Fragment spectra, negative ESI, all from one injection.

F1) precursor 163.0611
{59.0132, 25} (C2H3O2-)
{71.0131, 17} (C3H3O2-)
{72.9929, 27} (C2HO3-)
{73.0290, 100} (C3H5O2-)
{89.0244, 33} (C3H5O3-)
{92.0864, 15}
{95.8698, 15}
{118.9929, 73}
{163.0618, 23} (precursor)
Annotation?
Composition C6H11O5-; not identified further. RT 71 s. Collision energy 40.

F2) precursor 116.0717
{60.9925, 4}
{72.0449, 15} (C3H6NO-)
{74.0242, 100} (C2H4NO2-)
{98.0245, 6}
{116.0720, 7} (precursor)
What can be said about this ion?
Ion C5H10NO2-, likely [M-H]- of C5H11NO2; structure open. Likely class: Carboxylic acids and derivatives. RT 72 s. Collision energy 40.
Chance of each structure for C5H11NO2 [M-H]-: VALINE, CC(C)C(N)C(=O)O, p=0.17; other, p=0.83

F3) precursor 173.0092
{67.0183, 4}
{72.9927, 11} (C2HO3-)
{83.0134, 4} (C4H3O2-)
{85.0291, 44} (C4H5O2-)
{87.0561, 3}
{88.0401, 12}
{88.9876, 5} (C2HO4-)
{89.0241, 27} (C3H5O3-)
{99.9254, 3}
{101.0244, 12} (C4H5O3-)
{110.9700, 4}
{111.0088, 100} (C5H3O3-)
{118.9660, 3}
{129.0192, 14} (C5H5O4-)
{154.9982, 12}
{173.0072, 4} (precursor)
Annotation?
Ion C6H5O6-, likely [M-H]- of C6H6O6; structure open. RT 73 s. Collision energy 40.
Chance of each structure: 5-oxooxolane-2,3-dicarboxylic acid, O=C1CC(C(=O)O)C(C(=O)O)O1 as [M-H]-, p=0.25; Citric acid, O=C(O)CC(O)(CC(=O)O)C(=O)O as [M-H-H2O]-, p=0.12; O=C1OC2C(O)C(=O)OC2C1O as [M-H]-, p=0.06; 7,8-dihydroxy-2,5-dioxabicyclo[2.2.2]octane-3,6-dione, O=C1OC2C(=O)OC1C(O)C2O as [M-H]-, p=0.06; 3-(carboxymethyl)-4-oxooxetane-2-carboxylic acid, O=C(O)CC1C(=O)OC1C(=O)O as [M-H]-, p=0.05; other, p=0.46

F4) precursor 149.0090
{59.0131, 4}
{72.9927, 9} (C2HO3-)
{76.9696, 6}
{87.0083, 100} (C3H3O3-)
{89.0240, 35}
{100.9877, 18} (C3HO4-)
{118.9986, 12} (C3H3O5-)
{149.0094, 4} (precursor)
Identity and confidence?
Composition C4H5O6-; not identified further. RT 73 s. Collision energy 40.

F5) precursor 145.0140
{57.0338, 92} (C3H5O-)
{59.0128, 12}
{73.0289, 78} (C3H5O2-)
{77.9735, 14}
{83.0135, 30} (C4H3O2-)
{87.9252, 24}
{88.0781, 20}
{89.0242, 61} (C3H5O3-)
{92.0841, 20}
{101.0244, 100} (C4H5O3-)
{126.0564, 21}
{127.0048, 17}
Best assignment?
Ion C5H5O5-, likely [M-H]- of C5H6O5; structure open. RT 74 s. Collision energy 40.
Chance of each structure for C5H6O5 [M-H]-: Alpha-ketoglutaric acid, O=C(O)CCC(=O)C(=O)O, p=0.39; 2-hydroxy-2-pentenedioic acid, O=C(O)CC=C(O)C(=O)O, p=0.24; Acetonedicarboxylic acid, O=C(O)CC(=O)CC(=O)O, p=0.09; other, p=0.28

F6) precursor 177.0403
{57.0339, 2} (C3H5O-)
{59.0131, 4} (C2H3O2-)
{71.0132, 12} (C3H3O2-)
{71.0498, 21} (C4H7O-)
{72.9925, 7}
{78.9585, 10}
{85.0291, 17} (C4H5O2-)
{87.0084, 100} (C3H3O3-)
{87.0446, 10} (C4H7O2-)
{89.0241, 2} (C3H5O3-)
{97.0293, 8}
{113.0243, 5}
{115.0039, 7}
{115.0403, 33} (C5H7O3-)
{131.0350, 8}
{141.0191, 4}
{159.0302, 17} (C6H7O5-)
{177.0407, 60} (precursor)
What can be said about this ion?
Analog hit: Citramalic acid | CC(O)(CC(=O)O)C(=O)O | [M-H]- | delta +30.0106 | +CH2O. Formula C6H10O6, [M-H]-. The scaffold is a hypothesis. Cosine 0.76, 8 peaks. RT 74 s. Collision energy 40.

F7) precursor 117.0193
{55.0183, 44} (C3H3O-)
{60.9924, 100} (CHO3-)
{71.0498, 8}
{73.0290, 42} (C3H5O2-)
{74.0244, 32}
{92.0848, 13}
{117.0196, 11} (precursor)
Annotation?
Composition C4H5O4-; not identified further. RT 75 s. Collision energy 40.

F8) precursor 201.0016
{60.9925, 23} (CHO3-)
{72.9925, 2}
{87.0084, 4} (C3H3O3-)
{88.9876, 100} (C2HO4-)
{89.0242, 89} (C3H5O3-)
{110.9700, 99} (C2NaO4-)
{127.0014, 4}
{128.9810, 4} (C2H2NaO5-)
{129.0169, 8} (C3H6NaO4-)
Which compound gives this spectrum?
Composition C5H6NaO7-; not identified further. Another ion of the same compound would help confirm this. RT 77 s. Collision energy 40.

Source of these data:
Source: Canis lupus familiaris
Mass spectrometer: Thermo Q Exactive Orbitrap
Sample: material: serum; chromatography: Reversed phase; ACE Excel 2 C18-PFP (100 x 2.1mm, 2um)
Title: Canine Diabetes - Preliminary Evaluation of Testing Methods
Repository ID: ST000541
